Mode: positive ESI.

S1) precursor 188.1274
[57.034, 8] [C3H5O+], [71.049, 7] [C4H7O+], [72.081, 34] [C4H10N+], [86.096, 100] [C5H12N+], [88.021, 2], [113.964, 6], [116.963, 5], [118.086, 30] [C5H12NO2+ (loss of C4H6O)], [131.974, 2], [132.102, 45] [C6H14NO2+ (loss of C3H4O)], [134.974, 3], [142.123, 16] [C8H16NO+ (loss of CH2O2)], [164.984, 30], [170.117, 3]
Result: C9H18NO3+; most likely C9H17NO3 as [M+H]+. No structure assigned. Likely class: Carboxylic acids and derivatives. Retention time: 3.8 min.

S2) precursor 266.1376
[55.055, 3], [72.081, 100] [C4H10N+], [107.049, 57] [C7H7O+], [118.086, 67] [C5H12NO2+], [121.065, 3], [136.076, 2], [165.055, 2], [181.012, 3], [182.081, 2], [220.133, 5] [C13H18NO2+ (loss of CH2O2)]
Result: The ion is C14H20NO4+. Retention time: 3.8 min.

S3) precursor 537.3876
[84.081, 48] [C5H10N+], [126.022, 15], [128.070, 7] [C6H10NO2+], [129.102, 75] [C6H13N2O+], [130.086, 32] [C6H12NO2+], [147.113, 64] [C6H15N2O2+], [148.004, 24], [319.241, 19], [337.251, 47], [465.348, 5] [C30H45N2O2+ (loss of H8O4)], [483.357, 100] [C30H47N2O3+ (loss of 3 H2O)], [501.370, 54] [C30H49N2O4+ (loss of 2 H2O)], [519.380, 41] [C30H51N2O5+ (loss of H2O)], [537.390, 36] [C30H53N2O6+ precursor]
Result: Tentative: Lys-CA (C30H52N2O6, [M+H]+), CC(CCC(=O)NC(CCCCN)C(=O)O)C1CCC2C3C(O)CC4CC(O)CCC4(C)C3CC(O)C12C, or a close isomer. Could also be Lys-bMCA (CC(CCC(=O)NC(CCCCN)C(=O)O)C1CCC2C3C(O)C(O)C4CC(O)CCC4(C)C3CCC12C). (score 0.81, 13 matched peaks). Retention time: 3.8 min.

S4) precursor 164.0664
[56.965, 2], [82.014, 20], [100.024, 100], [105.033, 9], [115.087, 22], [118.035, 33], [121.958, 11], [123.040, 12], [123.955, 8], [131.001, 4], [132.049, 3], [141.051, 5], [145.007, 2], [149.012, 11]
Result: Unassigned. Retention time: 3.9 min.

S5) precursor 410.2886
[56.050, 8] [C3H6N+], [62.060, 3], [74.060, 100] [C3H8NO+], [86.060, 10] [C4H8NO+], [104.070, 37] [C4H10NO2+], [120.065, 5] [C4H10NO3+], [126.022, 4], [253.195, 6], [271.205, 32], [289.217, 4] [C19H29O2+], [295.205, 4], [313.215, 3], [392.278, 14] [C23H38NO4+ (loss of H2O)], [410.290, 57] [C23H40NO5+ precursor]
Result: Best ion formula, uncertain: C23H40NO5+. Retention time: 3.9 min.
Chance of each structure for C23H41NO6 [M+H-H2O]+: Prostaglandin F2.alpha. serinol amide, CCCCCC(O)C=CC1C(O)CC(O)C1CC=CCCCC(=O)NC(CO)CO, p=0.13 | not listed, p=0.87

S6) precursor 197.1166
[93.070, 6] [C7H9+], [105.070, 2] [C8H9+ (loss of C3H8O3)], [107.085, 22] [C8H11+ (loss of C3H6O3)], [113.964, 8], [119.085, 2] [C9H11+ (loss of C2H6O3)], [121.065, 3] [C8H9O+ (loss of C3H8O2)], [131.974, 3], [133.101, 19] [C10H13+ (loss of CH2O2 + H2O)], [135.117, 54] [C10H15+ (loss of CH2O3)], [137.096, 3] [C9H13O+ (loss of C2H4O2)], [151.111, 4] [C10H15O+ (loss of CH2O2)], [161.096, 22] [C11H13O+ (loss of 2 H2O)], [179.106, 95] [C11H15O2+ (loss of H2O)], [197.117, 100] [C11H17O3+ precursor]
Result: Neutral formula C11H16O3 ([M+H]+); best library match Loliolide, SMILES CC1(C)CC(O)CC2(C)OC(=O)C=C12. Retention time: 3.9 min.

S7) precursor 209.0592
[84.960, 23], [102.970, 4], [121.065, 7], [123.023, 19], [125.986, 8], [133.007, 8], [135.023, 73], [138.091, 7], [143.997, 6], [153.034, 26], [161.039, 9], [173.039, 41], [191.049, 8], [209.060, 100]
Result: The ion is C14H9O2+. May be an in-source fragment. Retention time: 4.0 min.

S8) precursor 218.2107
[81.000, 8], [93.070, 2], [105.963, 3], [131.001, 15], [138.128, 5] [C9H16N+ (loss of C3H12O2)], [149.012, 39], [155.029, 5], [156.175, 100] [C10H22N+ (loss of C2H6O2)], [167.023, 10], [172.028, 3], [177.007, 28], [195.018, 5], [195.072, 3], [218.211, 95] [C12H28NO2+ precursor]
Result: C12H28NO2+; most likely C12H27NO2 as [M+H]+. No structure assigned. Retention time: 4.0 min.
Chance of each structure for C12H27NO2 [M+H]+: 2-[2-(octylamino)ethoxy]ethanol, CCCCCCCCNCCOCCO, p=0.29 | not listed, p=0.71

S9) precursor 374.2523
[60.081, 17] [C3H10N+], [81.070, 9] [C6H9+], [85.028, 28] [C4H5O2+], [95.085, 8] [C7H11+], [107.085, 8] [C8H11+], [126.022, 15], [135.117, 46] [C10H15+], [144.102, 7] [C7H14NO2+], [149.133, 12] [C11H17+], [153.127, 25] [C10H17O+], [171.138, 13] [C10H19O2+], [195.138, 8] [C12H19O2+], [297.169, 32] [C16H25O5+ (loss of C3H11NO)], [374.253, 100] [C19H36NO6+ precursor]
Result: [M+H]+ of CAR 12:1;O2, C19H35NO6 (rule-based lipid annotation). Retention time: 4.1 min.

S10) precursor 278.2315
[57.070, 1] [C4H9+], [58.065, 3] [C3H8N+], [71.086, 1], [74.060, 2] [C3H8NO+], [86.060, 3] [C4H8NO+], [88.076, 2] [C4H10NO+], [89.059, 1], [104.071, 2] [C4H10NO2+], [162.113, 1] [C7H16NO3+], [166.107, 5] [C6H16NO4+], [186.185, 28] [C11H24NO+ (loss of C3H8O3)], [193.076, 2], [230.211, 10] [C13H28NO2+ (loss of CH4O2)], [278.232, 100] [C14H32NO4+ precursor]
Result: The ion is C14H32NO4+. Retention time: 4.1 min.

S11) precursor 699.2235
[106.065, 100] [C7H8N+], [160.043, 17] [C6H10NO2S+], [163.087, 7] [C9H11N2O+], [174.055, 8] [C10H8NO2+], [189.069, 3], [191.081, 5] [C10H11N2O2+], [192.048, 6] [C10H10NOS+], [201.066, 12], [259.071, 7], [279.112, 6], [287.085, 3], [306.123, 3], [333.090, 17], [350.116, 4]
Result: The ion is C32H39N6O8S2+. Likely class: Peptidomimetics. Retention time: 4.1 min.

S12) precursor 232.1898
[57.070, 1], [71.086, 2] [C5H11+], [73.028, 2] [C3H5O2+], [86.060, 1], [102.055, 17] [C4H8NO2+], [103.063, 2], [105.963, 2], [116.071, 46] [C5H10NO2+], [120.066, 1], [149.953, 1], [167.964, 1], [214.180, 3] [C12H24NO2+ (loss of H2O)], [215.188, 1], [232.190, 100] [C12H26NO3+ precursor]
Result: The ion is C12H26NO3+. Retention time: 4.1 min.

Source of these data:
Organism: Panthera leo
MS platform: Q Exactive
Study design: Fecal samples from 101 individuals of 25 zoo mammal species were profiled by untargeted LC-MS/MS, together with digested food samples and blanks. The study asks whether differences in gut microbiome composition between host species translate into differences in metabolome, and how host phylogeny, diet and gut morphology relate to it.
Method: LC-MS/MS, Q Exactive, DDA
Material: feces
Extract: 50% methanol
Dataset: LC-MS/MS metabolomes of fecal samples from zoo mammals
Keywords: Feces
